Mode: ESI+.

{"title": "S1", "precursorMz": 359.3157, "chargeState": "1+", "ms2": {"43.0548": 0.24,"57.0342": [0.04, "C3H5O+"],"57.0701": [1.00, "C4H9+"],"59.0494": 0.04,"67.0545": [0.14, "C5H7+"],"69.0692": [0.08, "C5H9+"],"71.0859": [0.56, "C5H11+"],"75.0435": [0.05, "C3H7O2+"],"81.0699": [0.26, "C6H9+"],"83.0858": [0.17, "C6H11+"],"85.1011": [0.32, "C6H13+"],"95.0859": [0.36, "C7H11+"],"97.1008": [0.16, "C7H13+"],"109.1003": [0.15, "C8H13+"],"111.1167": [0.13, "C8H15+"],"123.1167": [0.15, "C9H15+"],"137.1311": 0.05,"285.2749": 0.04,"341.3021": 0.26}}
C21H42O4, seen as [M+H]+: MG 18:0. (monoacylglycerol).

{"title": "S2", "precursorMz": 449.3618, "chargeState": "1+", "ms2": {"71.0840": 0.14,"81.0705": [0.16, "C6H9+"],"83.0844": [0.18, "C6H11+"],"95.0857": [0.14, "C7H11+"],"107.0857": [0.15, "C8H11+"],"109.1011": [0.14, "C8H13+"],"123.1164": [0.23, "C9H15+"],"149.1310": 0.13,"161.1294": 0.14,"189.1629": [0.14, "C14H21+"],"201.1616": 0.11,"305.2480": [0.15, "C20H33O2+"],"315.2685": [0.12, "C22H35O+"],"319.2563": 0.11,"333.2789": [0.14, "C22H37O2+"],"389.3395": [0.95, "C26H45O2+ loss of C2H4O2"],"395.3302": [0.28, "C28H43O+ loss of 3 H2O"],"403.3546": [0.80, "C27H47O2+ loss of CH2O2"],"413.3409": [0.96, "C28H45O2+ loss of 2 H2O"],"414.3481": 0.10,"431.3496": [1.00, "C28H47O3+ loss of H2O"],"449.3608": [0.50, "C28H49O4+ (precursor)"]}}
Best ion formula, uncertain: C28H49O4+.

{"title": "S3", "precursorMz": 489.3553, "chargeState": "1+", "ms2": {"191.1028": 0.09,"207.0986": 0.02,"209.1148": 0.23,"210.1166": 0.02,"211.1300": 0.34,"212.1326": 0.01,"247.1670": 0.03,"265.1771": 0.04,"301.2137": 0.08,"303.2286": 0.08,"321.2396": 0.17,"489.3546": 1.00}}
Not annotated.

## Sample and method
Organism or sample type: Homo sapiens
Mass spectrometer: 6545 Q-TOF LC/MS
Data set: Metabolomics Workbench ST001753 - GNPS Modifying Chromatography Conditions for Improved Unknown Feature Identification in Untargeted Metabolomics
